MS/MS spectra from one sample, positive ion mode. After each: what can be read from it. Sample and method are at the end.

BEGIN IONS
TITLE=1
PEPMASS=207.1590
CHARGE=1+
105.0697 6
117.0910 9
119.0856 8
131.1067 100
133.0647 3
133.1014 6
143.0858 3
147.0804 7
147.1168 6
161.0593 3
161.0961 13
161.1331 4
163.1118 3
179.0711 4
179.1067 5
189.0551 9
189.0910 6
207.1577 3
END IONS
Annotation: Likely formula C10H22O4 ([M+H]+, ion C10H23O4+). Likely class: Organooxygen compounds. (p = 0.98). tR 4.7 min.

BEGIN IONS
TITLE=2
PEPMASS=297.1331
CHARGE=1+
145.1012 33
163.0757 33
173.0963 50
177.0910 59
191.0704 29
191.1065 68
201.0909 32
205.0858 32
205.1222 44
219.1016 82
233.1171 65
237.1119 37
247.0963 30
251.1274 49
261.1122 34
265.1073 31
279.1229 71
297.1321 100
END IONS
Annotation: Likely formula C15H20O6 ([M+H]+, ion C15H21O6+). (p = 0.92). tR 4.8 min.

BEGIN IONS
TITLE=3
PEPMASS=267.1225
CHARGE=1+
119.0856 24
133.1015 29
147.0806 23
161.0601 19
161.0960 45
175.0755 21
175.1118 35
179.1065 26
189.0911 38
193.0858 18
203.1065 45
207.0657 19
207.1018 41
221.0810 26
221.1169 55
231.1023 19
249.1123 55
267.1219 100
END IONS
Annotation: Composition C14H19O5+; not identified further. (p = 0.99). tR 4.6 min.
Chance of each structure for C14H18O5 [M+H]+: 10% CC1C(=O)OC2C(=O)C3(CCC(=O)O3)C(C)CCC12 | 90% none of these

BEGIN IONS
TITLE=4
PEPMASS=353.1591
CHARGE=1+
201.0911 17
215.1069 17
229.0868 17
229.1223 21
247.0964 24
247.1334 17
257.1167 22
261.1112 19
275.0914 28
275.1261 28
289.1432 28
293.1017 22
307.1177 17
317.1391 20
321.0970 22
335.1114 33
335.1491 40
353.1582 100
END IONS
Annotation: Likely formula C18H24O7 ([M+H]+, ion C18H25O7+). (p = 0.93). tR 5.2 min.

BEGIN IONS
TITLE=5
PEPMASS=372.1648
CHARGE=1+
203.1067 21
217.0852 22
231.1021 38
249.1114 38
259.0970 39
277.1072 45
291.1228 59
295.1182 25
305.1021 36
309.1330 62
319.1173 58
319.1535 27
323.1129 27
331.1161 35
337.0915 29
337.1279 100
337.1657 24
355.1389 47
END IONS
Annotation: Likely formula C17H22O8 ([M+NH4]+, ion C17H26NO8+). (p = 0.94). tR 4.6 min.

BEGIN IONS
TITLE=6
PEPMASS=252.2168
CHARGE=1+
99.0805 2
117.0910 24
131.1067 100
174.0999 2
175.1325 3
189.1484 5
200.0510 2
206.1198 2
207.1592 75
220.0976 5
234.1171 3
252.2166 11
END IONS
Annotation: Likely formula C12H26O4 ([M+NH4]+, ion C12H30NO4+). Likely class: Organooxygen compounds. (p = 0.91). tR 4.5 min.

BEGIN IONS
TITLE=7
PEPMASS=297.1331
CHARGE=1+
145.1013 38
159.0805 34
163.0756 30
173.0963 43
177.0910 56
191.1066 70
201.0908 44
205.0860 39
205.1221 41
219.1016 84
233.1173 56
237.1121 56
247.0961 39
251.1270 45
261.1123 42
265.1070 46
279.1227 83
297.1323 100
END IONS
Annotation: Likely formula C15H20O6 ([M+H]+, ion C15H21O6+). (p = 0.80). tR 5.0 min.

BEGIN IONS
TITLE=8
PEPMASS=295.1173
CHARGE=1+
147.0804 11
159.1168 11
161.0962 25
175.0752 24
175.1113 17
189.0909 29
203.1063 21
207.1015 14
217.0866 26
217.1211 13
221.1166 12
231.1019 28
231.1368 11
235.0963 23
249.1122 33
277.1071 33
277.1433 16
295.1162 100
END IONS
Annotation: Composition C15H19O6+; not identified further. (p = 0.99). tR 4.8 min.

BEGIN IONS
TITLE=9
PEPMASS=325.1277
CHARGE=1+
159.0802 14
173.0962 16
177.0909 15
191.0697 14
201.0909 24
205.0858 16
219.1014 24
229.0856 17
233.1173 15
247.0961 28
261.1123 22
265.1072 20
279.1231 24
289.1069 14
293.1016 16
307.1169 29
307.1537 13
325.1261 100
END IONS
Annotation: Not annotated. tR 4.7 min.

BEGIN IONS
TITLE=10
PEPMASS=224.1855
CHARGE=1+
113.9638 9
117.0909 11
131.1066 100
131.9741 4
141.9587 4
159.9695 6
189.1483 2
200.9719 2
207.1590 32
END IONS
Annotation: Likely formula C10H22O4 ([M+NH4]+, ion C10H26NO4+). Likely class: Organooxygen compounds. (p = 0.99). tR 4.6 min.
Chance of each structure for C10H22O4 [M+NH4]+: 14% COCC(C)OCC(C)OCC(C)O | 5% 3-[3-(3-methoxypropoxy)propoxy]propan-1-ol, COCCCOCCCOCCCO | 81% none of these

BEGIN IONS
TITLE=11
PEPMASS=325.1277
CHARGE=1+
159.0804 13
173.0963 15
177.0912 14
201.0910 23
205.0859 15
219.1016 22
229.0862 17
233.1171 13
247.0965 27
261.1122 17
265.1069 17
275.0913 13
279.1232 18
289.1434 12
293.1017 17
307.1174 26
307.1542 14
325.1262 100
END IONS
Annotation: Not annotated. tR 5.1 min.

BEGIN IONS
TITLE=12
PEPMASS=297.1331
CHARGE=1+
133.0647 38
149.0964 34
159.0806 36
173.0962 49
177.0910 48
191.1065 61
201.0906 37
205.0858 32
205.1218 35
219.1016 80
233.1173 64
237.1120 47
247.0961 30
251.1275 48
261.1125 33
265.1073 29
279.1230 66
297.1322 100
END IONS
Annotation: Likely formula C15H20O6 ([M+H]+, ion C15H21O6+). (p = 0.91). tR 4.9 min.

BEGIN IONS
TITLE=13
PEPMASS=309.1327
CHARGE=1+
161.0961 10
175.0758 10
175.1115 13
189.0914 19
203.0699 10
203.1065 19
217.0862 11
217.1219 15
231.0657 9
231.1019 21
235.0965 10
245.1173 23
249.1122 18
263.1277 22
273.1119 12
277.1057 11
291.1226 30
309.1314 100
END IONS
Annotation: No annotation. tR 4.9 min.

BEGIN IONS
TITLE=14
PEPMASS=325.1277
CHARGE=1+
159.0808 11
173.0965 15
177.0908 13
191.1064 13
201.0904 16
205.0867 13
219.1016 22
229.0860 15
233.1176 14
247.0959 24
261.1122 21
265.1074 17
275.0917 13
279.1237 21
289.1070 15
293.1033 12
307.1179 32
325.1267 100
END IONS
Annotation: Likely formula C16H20O7 ([M+H]+, ion C16H21O7+). (p = 0.87). tR 4.5 min.

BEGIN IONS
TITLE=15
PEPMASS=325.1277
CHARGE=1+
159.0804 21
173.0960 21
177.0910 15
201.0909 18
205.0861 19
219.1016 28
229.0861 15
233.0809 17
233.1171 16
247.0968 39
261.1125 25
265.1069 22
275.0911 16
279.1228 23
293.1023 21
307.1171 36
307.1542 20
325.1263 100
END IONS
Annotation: Likely formula C16H20O7 ([M+H]+, ion C16H21O7+). (p = 0.87). tR 5.0 min.

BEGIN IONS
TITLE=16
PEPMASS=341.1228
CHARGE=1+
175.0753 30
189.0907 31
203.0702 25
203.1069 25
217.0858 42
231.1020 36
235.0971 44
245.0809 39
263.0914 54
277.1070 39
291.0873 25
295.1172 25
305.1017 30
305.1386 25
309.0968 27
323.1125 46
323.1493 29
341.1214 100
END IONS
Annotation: Likely formula C16H20O8 ([M+H]+, ion C16H21O8+). (p = 0.86). tR 4.6 min.

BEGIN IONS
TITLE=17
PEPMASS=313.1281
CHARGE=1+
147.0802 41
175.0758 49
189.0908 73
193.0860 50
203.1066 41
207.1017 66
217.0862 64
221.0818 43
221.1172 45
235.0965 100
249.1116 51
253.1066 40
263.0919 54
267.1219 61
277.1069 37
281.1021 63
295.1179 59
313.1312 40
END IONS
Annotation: Likely formula C15H20O7 ([M+H]+, ion C15H21O7+). (p = 0.94). tR 4.9 min.

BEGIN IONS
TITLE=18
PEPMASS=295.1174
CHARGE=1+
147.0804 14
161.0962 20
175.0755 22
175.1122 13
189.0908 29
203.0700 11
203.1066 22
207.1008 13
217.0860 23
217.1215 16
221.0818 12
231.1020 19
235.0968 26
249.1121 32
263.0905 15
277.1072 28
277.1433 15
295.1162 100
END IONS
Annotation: Composition C15H19O6+; not identified further. (p = 1.00). tR 4.9 min.

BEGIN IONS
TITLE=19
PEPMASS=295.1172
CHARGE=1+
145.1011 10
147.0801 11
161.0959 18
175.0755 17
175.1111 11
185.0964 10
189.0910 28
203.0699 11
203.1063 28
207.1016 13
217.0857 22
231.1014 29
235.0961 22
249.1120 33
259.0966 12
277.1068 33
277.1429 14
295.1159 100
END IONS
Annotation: Composition C15H19O6+; not identified further. (p = 0.99). tR 4.5 min.

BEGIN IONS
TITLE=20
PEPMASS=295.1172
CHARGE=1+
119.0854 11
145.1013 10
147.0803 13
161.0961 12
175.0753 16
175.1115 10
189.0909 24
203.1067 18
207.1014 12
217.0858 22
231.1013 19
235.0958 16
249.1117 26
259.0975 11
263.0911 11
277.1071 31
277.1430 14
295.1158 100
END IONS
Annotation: No confident match or formula. tR 4.7 min.

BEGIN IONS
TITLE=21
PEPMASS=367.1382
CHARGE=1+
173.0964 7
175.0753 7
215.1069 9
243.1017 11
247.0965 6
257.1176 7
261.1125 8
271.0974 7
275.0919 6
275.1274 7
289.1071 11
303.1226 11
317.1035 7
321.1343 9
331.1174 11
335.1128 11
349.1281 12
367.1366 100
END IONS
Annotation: Not annotated. tR 4.7 min.

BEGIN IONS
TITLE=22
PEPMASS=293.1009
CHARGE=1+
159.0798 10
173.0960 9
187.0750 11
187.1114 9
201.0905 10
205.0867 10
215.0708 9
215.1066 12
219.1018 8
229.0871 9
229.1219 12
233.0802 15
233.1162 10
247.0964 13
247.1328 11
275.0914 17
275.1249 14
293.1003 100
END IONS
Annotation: Composition C15H17O6+; not identified further. (p = 0.94). tR 4.4 min.

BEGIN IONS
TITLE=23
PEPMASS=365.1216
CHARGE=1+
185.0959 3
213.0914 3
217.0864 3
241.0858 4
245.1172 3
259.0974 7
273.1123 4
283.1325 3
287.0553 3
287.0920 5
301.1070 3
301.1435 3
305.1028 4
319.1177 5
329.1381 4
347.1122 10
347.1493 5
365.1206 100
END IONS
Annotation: Unknown. tR 4.5 min.

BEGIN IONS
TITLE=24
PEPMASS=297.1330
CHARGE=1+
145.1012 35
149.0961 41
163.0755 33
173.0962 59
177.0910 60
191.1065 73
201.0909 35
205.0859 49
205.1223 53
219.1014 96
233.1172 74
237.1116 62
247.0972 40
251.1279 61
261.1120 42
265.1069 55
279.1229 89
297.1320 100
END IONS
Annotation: Likely formula C15H20O6 ([M+H]+, ion C15H21O6+). (p = 0.92). tR 5.1 min.

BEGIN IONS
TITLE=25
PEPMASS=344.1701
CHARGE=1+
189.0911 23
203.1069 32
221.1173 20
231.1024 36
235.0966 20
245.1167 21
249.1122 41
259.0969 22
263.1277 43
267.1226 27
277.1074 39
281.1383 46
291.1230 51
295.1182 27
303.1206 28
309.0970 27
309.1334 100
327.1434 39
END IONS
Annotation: Likely formula C16H22O7 ([M+NH4]+, ion C16H26NO7+). (p = 0.98). tR 5.0 min.

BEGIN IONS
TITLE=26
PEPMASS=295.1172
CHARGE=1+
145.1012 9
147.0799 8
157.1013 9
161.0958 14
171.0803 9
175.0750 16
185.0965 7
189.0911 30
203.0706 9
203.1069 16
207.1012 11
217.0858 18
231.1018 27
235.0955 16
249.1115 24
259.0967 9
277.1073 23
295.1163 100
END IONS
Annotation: Composition C15H19O6+; not identified further. (p = 0.99). tR 4.3 min.

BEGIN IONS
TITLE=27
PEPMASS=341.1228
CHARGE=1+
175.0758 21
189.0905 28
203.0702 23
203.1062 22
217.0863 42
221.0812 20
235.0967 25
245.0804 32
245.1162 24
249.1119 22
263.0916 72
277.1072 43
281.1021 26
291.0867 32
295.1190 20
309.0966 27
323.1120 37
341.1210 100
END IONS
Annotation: No confident match or formula. tR 4.4 min.

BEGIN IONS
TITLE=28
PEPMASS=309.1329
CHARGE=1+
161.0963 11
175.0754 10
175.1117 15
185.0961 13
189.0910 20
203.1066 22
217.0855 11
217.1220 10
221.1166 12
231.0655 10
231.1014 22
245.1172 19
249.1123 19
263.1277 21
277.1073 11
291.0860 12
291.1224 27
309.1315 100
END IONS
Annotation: Composition C16H21O6+; not identified further. (p = 1.00). tR 4.8 min.

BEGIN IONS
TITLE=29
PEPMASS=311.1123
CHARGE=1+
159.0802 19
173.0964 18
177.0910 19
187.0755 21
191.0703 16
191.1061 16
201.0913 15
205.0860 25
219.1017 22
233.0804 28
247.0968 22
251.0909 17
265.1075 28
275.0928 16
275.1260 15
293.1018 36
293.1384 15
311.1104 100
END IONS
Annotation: No annotation. tR 4.3 min.

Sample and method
Source given for the study: environmental samples
Acquired on: Q Exactive
Extract: solid phase extraction (PPL), methanol
Material: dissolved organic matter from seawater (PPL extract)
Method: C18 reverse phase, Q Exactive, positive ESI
Study: Lab ETNP 2017 and 2018
